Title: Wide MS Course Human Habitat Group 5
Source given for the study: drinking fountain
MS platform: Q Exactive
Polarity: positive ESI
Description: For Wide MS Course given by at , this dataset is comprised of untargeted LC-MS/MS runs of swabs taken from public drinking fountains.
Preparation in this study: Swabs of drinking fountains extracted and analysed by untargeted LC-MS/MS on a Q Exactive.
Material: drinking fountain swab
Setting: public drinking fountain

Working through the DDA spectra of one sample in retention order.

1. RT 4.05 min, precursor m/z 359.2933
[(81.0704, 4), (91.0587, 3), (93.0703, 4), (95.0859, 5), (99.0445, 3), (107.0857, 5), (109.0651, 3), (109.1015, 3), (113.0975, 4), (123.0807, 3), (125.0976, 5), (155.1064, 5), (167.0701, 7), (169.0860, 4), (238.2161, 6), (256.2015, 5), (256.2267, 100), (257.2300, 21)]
Unknown.

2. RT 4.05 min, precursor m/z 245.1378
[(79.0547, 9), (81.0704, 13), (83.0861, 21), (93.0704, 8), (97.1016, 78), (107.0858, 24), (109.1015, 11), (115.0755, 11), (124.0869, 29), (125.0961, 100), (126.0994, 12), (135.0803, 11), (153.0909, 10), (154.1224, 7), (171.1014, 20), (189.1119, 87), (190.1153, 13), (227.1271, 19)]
Unknown.

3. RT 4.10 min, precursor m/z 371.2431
[(79.0548, 22) = C6H7+, (81.0704, 27) = C6H9+, (83.0861, 27) = C6H11+, (93.0703, 21) = C7H9+, (95.0859, 26) = C7H11+, (97.1016, 44) = C7H13+, (99.0444, 22) = C5H7O2+, (107.0858, 35) = C8H11+, (109.1014, 100) = C8H13+, (111.0808, 20) = C7H11O+, (119.0856, 17) = C9H11+, (123.0805, 17), (125.0962, 58), (155.1064, 21) = C9H15O2+, (173.1174, 31) = C9H17O3+, (199.1326, 19) = C11H19O3+, (229.1467, 26), (371.2419, 67) = C20H35O6+ precursor]
C20H35O6+ fits the precursor and fragments; [M+H]+ of C20H34O6. Structure not assigned.

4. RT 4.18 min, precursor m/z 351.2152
[(81.0704, 7) = C6H9+, (85.0653, 5) = C5H9O+, (93.0712, 9), (95.0860, 10) = C7H11+, (99.0444, 10), (107.0858, 10) = C8H11+, (109.0651, 7) = C7H9O+, (109.1015, 7) = C8H13+, (121.1013, 7) = C9H13+, (123.0805, 7), (125.0962, 8), (133.1012, 6) = C10H13+, (135.0804, 5) = C9H11O+, (149.0958, 5) = C10H13O+, (165.0907, 5) = C10H13O2+, (167.1066, 5) = C10H15O2+, (333.2109, 7), (351.2140, 100) = C20H31O5+ precursor]
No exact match. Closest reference: FA 18:3;O2 ([M+H-H2O]+ 293.2111), shifted by +58.0055 (+C2H2O2). Ion formula C20H31O5+. Treat the relationship as a lead only.

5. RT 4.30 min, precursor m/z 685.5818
[(240.2317, 100) = C15H30NO+, (241.2350, 18), (343.2949, 12) = C19H39N2O3+, (344.2981, 3)]
Ion formula C38H77N4O6+; adduct and structure open. (p = 0.97).
Candidates for C19H38N2O3 [2M+H]+, with the chance of each: Lauramidopropyl betaine, CCCCCCCCCCCC(=O)NCCC[N+](C)(C)CC(=O)[O-]: 30%; not listed: 70%

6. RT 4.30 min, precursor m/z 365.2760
[(95.0859, 1), (99.0444, 1), (109.1016, 1), (126.0526, 49) = C4H9NNaO2+, (127.0561, 2), (183.1740, 1), (240.2318, 29) = C15H30NO+, (241.2353, 6), (262.2137, 42) = C15H29NNaO+, (263.2171, 9), (307.2714, 55) = C17H36N2NaO+ (loss of C2H2O2), (308.2745, 13), (309.2782, 1), (321.2859, 1), (365.2769, 100) = C19H38N2NaO3+ precursor]
[M+Na]+ of C19H38N2O3: Lauramidopropyl betaine, CCCCCCCCCCCC(=O)NCCC[N+](C)(C)CC(=O)[O-], or an isomer much like it. Likely class: Carboxylic acids and derivatives. (p = 0.93).
Candidates for C19H38N2O3 [M+Na]+, with the chance of each: Lauramidopropyl betaine, CCCCCCCCCCCC(=O)NCCC[N+](C)(C)CC(=O)[O-]: 93%; not listed: 7%

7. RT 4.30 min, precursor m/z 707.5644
[(126.0525, 21) = C4H9NNaO2+, (240.2317, 12) = C15H30NO+, (241.2350, 2), (262.2135, 22), (263.2169, 4), (299.3050, 2), (307.2712, 25), (308.2744, 6), (365.2769, 100), (366.2799, 23), (367.2827, 2), (707.5627, 2) = C38H76N4NaO6+ precursor]
Ion formula C38H76N4NaO6+; adduct and structure open. (p = 0.98)

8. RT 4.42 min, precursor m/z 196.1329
[(81.0704, 6) = C6H9+, (82.0657, 15) = C5H8N+, (93.0703, 2), (94.0655, 19) = C6H8N+, (95.0495, 2), (95.0859, 7) = C7H11+, (107.0856, 3) = C8H11+ (loss of C3H7NO2), (108.0811, 4) = C7H10N+ (loss of C4H8O2), (109.0650, 3) = C7H9O+ (loss of C4H9NO), (109.1014, 4) = C8H13+ (loss of C3H5NO2), (123.0804, 3), (133.1011, 3) = C10H13+ (loss of CH5NO2), (137.0958, 2), (140.0705, 5) = C7H10NO2+ (loss of C4H8), (150.1276, 74) = C10H16N+ (loss of CH2O2), (151.1310, 9), (179.1065, 3), (196.1330, 100) = C11H18NO2+ precursor]
Ion formula C11H18NO2+; adduct and structure open. (p = 1.00)

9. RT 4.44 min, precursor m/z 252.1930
[(81.0704, 15) = C6H9+, (85.0652, 9) = C5H9O+, (93.0702, 11) = C7H9+, (95.0859, 21) = C7H11+, (97.0651, 7) = C6H9O+, (105.0702, 7) = C8H9+, (107.0857, 18) = C8H11+, (109.1014, 14) = C8H13+, (111.0806, 12) = C7H11O+, (119.0856, 9) = C9H11+, (121.1012, 10) = C9H13+, (123.0805, 7), (125.0962, 16), (133.1010, 11) = C10H13+, (135.1167, 8) = C10H15+, (151.1117, 8) = C10H15O+, (235.1690, 10), (252.1929, 100) = C13H27NNaO2+ precursor]
Ion C13H27NNaO2+, likely [M+Na]+ of C13H27NO2; structure open. Likely class: Fatty Acyls. This ion alone may not settle the call. (p = 0.93)

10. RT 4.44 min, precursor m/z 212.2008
[(79.0547, 5) = C6H7+, (81.0704, 16) = C6H9+, (83.0860, 6) = C6H11+, (85.1025, 5), (93.0703, 13) = C7H9+, (95.0859, 18) = C7H11+, (97.0651, 7) = C6H9O+, (97.1015, 6) = C7H13+, (99.0445, 5), (107.0858, 10) = C8H11+, (121.1013, 17), (135.1167, 8) = C10H15+ (loss of C3H11NO), (139.1117, 7) = C9H15O+ (loss of C4H11N), (149.0960, 5), (153.0909, 5), (167.1069, 4), (177.1636, 4) = C13H21+ (loss of H2O + NH3), (212.2006, 100) = C13H26NO+ precursor]
Ion formula C13H26NO+; adduct and structure open. (p = 0.99)

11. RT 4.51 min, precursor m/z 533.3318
[(83.0860, 65) = C6H11+, (97.1015, 66) = C7H13+, (104.1072, 20), (107.0857, 25) = C8H11+, (111.0806, 39) = C7H11O+, (125.0961, 100), (129.0909, 29) = C7H13O2+, (143.1065, 23) = C8H15O2+, (175.0963, 46) = C8H15O4+, (184.0731, 38) = C9H12O4+•, (189.1119, 72) = C9H17O4+, (217.1430, 33) = C11H21O4+, (227.1273, 26) = C12H19O4+, (245.1376, 33) = C12H21O5+, (355.2109, 32) = C19H31O6+, (373.2215, 56) = C19H33O7+, (387.2371, 38) = C20H35O7+, (515.3210, 22) = C27H47O9+ (loss of H2O)]
C27H49O10+ fits the precursor and fragments; [M+H]+ of C27H48O10. Structure not assigned.

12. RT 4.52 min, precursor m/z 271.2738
[(81.0703, 4), (83.0860, 4), (95.0859, 6) = C7H11+, (97.1014, 3), (99.0810, 2), (99.0918, 2), (100.0759, 3), (107.0858, 2), (109.1014, 4), (133.1011, 2), (183.1741, 2), (217.1946, 3), (226.1798, 3), (240.2318, 100) = C15H30NO+ (loss of CH5N), (241.2352, 20), (254.2473, 13) = C16H32NO+ (loss of NH3), (255.2509, 3), (271.2739, 40) = C16H35N2O+ precursor]
Ion C16H35N2O+, likely [M+H]+ of C16H34N2O; structure open. (p = 0.98).
Candidates for C16H34N2O [M+H]+, with the chance of each: N-[3-(methylamino)propyl]dodecanamide, CCCCCCCCCCCC(=O)NCCCNC: 25%; not listed: 75%

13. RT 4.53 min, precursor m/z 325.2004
[(81.0704, 83) = C6H9+, (93.0703, 65) = C7H9+, (95.0496, 50) = C6H7O+, (95.0859, 100) = C7H11+, (97.0651, 45) = C6H9O+, (99.0444, 53) = C5H7O2+, (99.0808, 78), (107.0858, 90) = C8H11+, (109.0651, 52) = C7H9O+, (109.1014, 79) = C8H13+, (119.0856, 46) = C9H11+, (121.1013, 50) = C9H13+, (123.0805, 67), (125.0961, 52), (137.0960, 68) = C9H13O+, (167.1066, 48) = C10H15O2+, (289.1838, 59), (291.1947, 79)]
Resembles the [M+H-H2O]+ spectrum of FA 18:3;O2 (m/z 293.2111); the precursor differs by +O2. That gives C18H29O5+. The formula is firmer than the structure.

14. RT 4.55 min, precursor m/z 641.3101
[(81.0704, 10) = C6H9+, (93.0703, 9), (95.0495, 8), (95.0859, 10) = C7H11+, (97.1015, 11) = C7H13+, (99.0444, 10) = C5H7O2+, (107.0858, 14), (109.1014, 9) = C8H13+, (121.1027, 9) = C6H14FO+, (123.0805, 8), (125.0961, 22), (133.1027, 7) = C7H14FO+, (153.0910, 8) = C9H13O2+, (189.1143, 15), (209.1168, 11) = C12H17O3+, (211.0939, 12), (227.1272, 25), (641.3109, 100) = C33H38FN10O3+ precursor]
Formula only (level 4): C33H37FN10O3, [M+H]+.

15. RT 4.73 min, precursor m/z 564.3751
[(81.0704, 12) = C6H9+, (83.0860, 16) = C6H11+, (97.1015, 58) = C7H13+, (107.0858, 26) = C8H11+, (125.0961, 100), (143.1065, 22) = C8H15O2+, (153.0908, 14) = C9H13O2+, (171.1012, 12) = C9H15O3+, (189.1119, 77) = C9H17O4+, (217.1428, 21) = C11H21O4+, (227.1274, 29) = C12H19O4+, (245.1378, 27) = C12H21O5+, (359.2424, 33) = C19H35O6+, (369.2266, 35), (387.2370, 78) = C20H35O7+, (388.2406, 22), (511.3267, 16) = C28H47O8+ (loss of 2 H2O + NH3), (529.3366, 24) = C28H49O9+ (loss of H2O + NH3)]
Ion C28H54NO10+, likely [M+NH4]+ of C28H50O10; structure open. (p = 0.96)

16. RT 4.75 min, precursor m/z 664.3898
[(97.1016, 25) = C7H13+, (107.0858, 19) = C8H11+, (109.1014, 16) = C8H13+, (125.0961, 47), (133.1012, 31) = C10H13+, (151.1116, 27) = C10H15O+, (184.0732, 25) = C9H12O4+•, (189.1119, 45) = C9H17O4+, (215.1270, 14) = C11H19O4+, (227.1274, 100) = C12H19O4+, (228.1308, 15), (245.1419, 21) = C15H19NO2+•, (253.1429, 21) = C14H21O4+, (397.2198, 13), (415.2318, 23) = C21H35O8+, (423.2371, 18), (441.2481, 31) = C23H37O8+, (459.2589, 26) = C23H39O9+]
Ion formula C32H58NO13+; adduct and structure open. (p = 0.99)

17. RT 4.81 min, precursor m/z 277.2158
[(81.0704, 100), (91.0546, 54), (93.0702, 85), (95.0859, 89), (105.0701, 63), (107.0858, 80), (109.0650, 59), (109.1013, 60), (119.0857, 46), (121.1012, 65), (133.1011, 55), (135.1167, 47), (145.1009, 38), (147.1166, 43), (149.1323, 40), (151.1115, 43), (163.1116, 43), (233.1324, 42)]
Not annotated.

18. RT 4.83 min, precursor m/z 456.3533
[(81.0704, 6) = C6H9+, (89.0601, 100) = C4H9O2+, (90.0634, 5), (93.0702, 6) = C7H9+, (95.0859, 7) = C7H11+, (99.0444, 6) = C5H7O2+, (107.0858, 6) = C8H11+, (109.1013, 5) = C8H13+, (117.0911, 5) = C6H13O2+, (125.0962, 8), (133.0858, 52) = C6H13O3+, (157.1584, 6) = C10H21O+, (177.1120, 17) = C8H17O4+, (201.1846, 11) = C12H25O2+, (245.2108, 6) = C14H29O3+, (327.2006, 8) = C14H31O8+, (439.3259, 17) = C22H47O8+ (loss of NH3), (440.3293, 6)]
Ion C22H50NO8+, likely [M+NH4]+ of C22H46O8; structure open. (p = 0.98).
Candidates for C22H46O8 [M+NH4]+, with the chance of each: CCCCCCCCOCCOCCOCCOCCOCCOCCOCCO: 50%; CCCCC(CC)COCCOCCOCCOCCOCCOCCOCCO: 7%; not listed: 43%

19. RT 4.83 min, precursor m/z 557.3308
[(81.0704, 17) = C6H9+, (83.0860, 22) = C6H11+, (93.0703, 13) = C7H9+, (95.0859, 16) = C7H11+, (97.1015, 66) = C7H13+, (107.0858, 29) = C8H11+, (109.1014, 15) = C8H13+, (111.0807, 11) = C7H11O+, (125.0961, 100), (135.0804, 13) = C9H11O+, (143.1065, 22) = C8H15O2+, (153.0908, 25) = C9H13O2+, (171.1015, 16) = C9H15O3+, (189.1119, 96) = C9H17O4+, (227.1273, 74) = C12H19O4+, (369.2266, 33) = C20H33O6+, (539.3201, 23) = C29H47O9+ (loss of H2O), (557.3302, 27) = C29H49O10+ precursor]
Ion formula C29H49O10+; adduct and structure open. This ion alone may not settle the call. (p = 0.93)

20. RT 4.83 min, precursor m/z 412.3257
[(81.0704, 9) = C6H9+, (89.0602, 100) = C4H9O2+, (93.0703, 9) = C7H9+, (95.0859, 10) = C7H11+, (97.1015, 5) = C7H13+, (99.0444, 10) = C5H7O2+, (107.0858, 8) = C8H11+, (109.1014, 6) = C8H13+, (121.1012, 6) = C9H13+, (123.0804, 10), (125.0961, 8), (133.0858, 51) = C6H13O3+, (177.1119, 15) = C8H17O4+, (201.1846, 12) = C12H25O2+, (245.2101, 5), (283.1747, 10) = C12H27O7+, (395.2997, 25) = C20H43O7+ (loss of NH3), (396.3033, 7)]
Ion C20H46NO7+, likely [M+NH4]+ of C20H42O7; structure open. (p = 0.96).
Candidates for C20H42O7 [M+NH4]+, with the chance of each: CCCCCCCCOCCOCCOCCOCCOCCOCCO: 38%; CCCCC(CC)COCCOCCOCCOCCOCCOCCO: 4%; not listed: 58%
